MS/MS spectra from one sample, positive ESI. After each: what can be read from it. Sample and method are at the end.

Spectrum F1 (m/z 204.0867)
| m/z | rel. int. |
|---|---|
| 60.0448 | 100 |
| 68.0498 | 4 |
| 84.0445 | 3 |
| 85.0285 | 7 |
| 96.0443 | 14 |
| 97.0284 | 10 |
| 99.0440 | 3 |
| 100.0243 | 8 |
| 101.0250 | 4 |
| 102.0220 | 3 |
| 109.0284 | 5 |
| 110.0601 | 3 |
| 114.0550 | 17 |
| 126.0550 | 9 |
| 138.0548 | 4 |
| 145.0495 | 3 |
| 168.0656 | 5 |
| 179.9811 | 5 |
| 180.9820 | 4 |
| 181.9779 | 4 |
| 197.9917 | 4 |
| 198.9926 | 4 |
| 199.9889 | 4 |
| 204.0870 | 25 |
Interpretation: Ion formula C8H14NO5+; adduct and structure open. Confidence 1.00. Retention time: 0.8 min.
Fragment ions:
204.0870 precursor
168.0656 C8H10NO3+ loss of 2 H2O
126.0550 C6H8NO2+ loss of C2H6O3
114.0550 C5H8NO2+ loss of C3H6O3
109.0284 C6H5O2+ loss of C2H9NO3
97.0284 C5H5O2+ loss of C3H9NO3
96.0443 C5H6NO+ loss of C3H8O4
85.0285 C4H5O2+ loss of C4H9NO3
60.0448 C2H6NO+ loss of C6H8O4

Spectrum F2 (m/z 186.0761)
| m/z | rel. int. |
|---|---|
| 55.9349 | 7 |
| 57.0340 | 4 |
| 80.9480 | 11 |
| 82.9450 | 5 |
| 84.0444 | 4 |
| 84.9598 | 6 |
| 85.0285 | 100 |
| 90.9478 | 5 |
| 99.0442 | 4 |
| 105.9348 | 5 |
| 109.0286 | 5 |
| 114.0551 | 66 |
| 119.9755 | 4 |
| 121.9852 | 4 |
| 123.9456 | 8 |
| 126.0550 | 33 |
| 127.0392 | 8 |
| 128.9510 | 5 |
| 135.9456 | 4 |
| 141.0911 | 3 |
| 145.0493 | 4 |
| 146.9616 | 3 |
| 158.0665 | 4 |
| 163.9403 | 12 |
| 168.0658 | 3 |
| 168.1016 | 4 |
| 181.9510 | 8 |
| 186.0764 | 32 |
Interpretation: Ion formula C8H12NO4+; adduct and structure open. Confidence 0.99. Retention time: 0.9 min.
Fragment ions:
186.0764 precursor
127.0392 C6H7O3+ loss of C2H5NO
126.0550 C6H8NO2+ loss of C2H4O2
114.0551 C5H8NO2+ loss of C3H4O2
109.0286 C6H5O2+ loss of C2H7NO2
85.0285 C4H5O2+ loss of C4H7NO2

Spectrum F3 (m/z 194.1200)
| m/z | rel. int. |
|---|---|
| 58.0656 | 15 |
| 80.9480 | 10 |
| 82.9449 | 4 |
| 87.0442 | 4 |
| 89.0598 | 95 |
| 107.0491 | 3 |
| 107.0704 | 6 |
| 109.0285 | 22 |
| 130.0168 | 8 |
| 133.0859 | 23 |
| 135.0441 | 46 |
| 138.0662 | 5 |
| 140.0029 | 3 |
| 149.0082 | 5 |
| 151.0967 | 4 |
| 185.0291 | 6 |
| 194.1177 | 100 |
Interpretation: C11H16NO2+; most likely C11H15NO2 as [M+H]+. No structure assigned. Confidence 0.91. Retention time: 0.9 min.
Fragment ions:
194.1177 precursor
135.0441 C8H7O2+ loss of C3H9N
109.0285 C6H5O2+ loss of C5H11N
87.0442 C4H7O2+ loss of C7H9N
58.0656 C3H8N+ loss of C8H8O2

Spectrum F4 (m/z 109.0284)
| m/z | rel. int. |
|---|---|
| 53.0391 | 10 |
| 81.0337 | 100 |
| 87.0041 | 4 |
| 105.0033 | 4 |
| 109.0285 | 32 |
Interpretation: Ion formula C6H5O2+; adduct and structure open. Confidence 1.00. Retention time: 0.9 min.
Ranked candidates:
1,4-benzoquinone, O=C1C=CC(=O)C=C1 as [M+H]+ 0.27
5-Hydroxymethyl-2-furancarboxaldehyde, O=Cc1ccc(CO)o1 as [M+H-H2O]+ 0.10
1,2-Benzoquinone, O=C1C=CC=CC1=O as [M+H]+ 0.06
not listed 0.57
Fragment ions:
109.0285 precursor
81.0337 C5H5O+ loss of CO
53.0391 C4H5+ loss of C2O2

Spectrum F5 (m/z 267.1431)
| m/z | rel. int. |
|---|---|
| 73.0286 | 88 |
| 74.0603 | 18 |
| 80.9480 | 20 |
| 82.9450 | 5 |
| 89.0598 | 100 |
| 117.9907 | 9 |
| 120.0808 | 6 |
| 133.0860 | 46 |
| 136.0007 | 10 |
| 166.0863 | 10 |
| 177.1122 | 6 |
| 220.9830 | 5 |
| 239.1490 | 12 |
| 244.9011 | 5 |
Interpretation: C11H23O7+; most likely C11H22O7 as [M+H]+. No structure assigned. Confidence 0.95. Retention time: 1.0 min.
Ranked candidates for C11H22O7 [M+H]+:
O=COCCOCCOCCOCCOCCO (in silico) 0.21
not listed 0.79
Fragment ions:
239.1490 C10H23O6+ loss of CO
177.1122 C8H17O4+ loss of C3H6O3
89.0598 C4H9O2+ loss of C7H14O5
73.0286 C3H5O2+ loss of C8H18O5

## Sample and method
Source given for the study: environmental samples
Mass spectrometer: Q Exactive
Preparation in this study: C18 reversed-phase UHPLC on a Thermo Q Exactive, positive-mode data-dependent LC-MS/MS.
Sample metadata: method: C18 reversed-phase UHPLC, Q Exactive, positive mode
Study: EMP 500 Metabolomics
MassIVE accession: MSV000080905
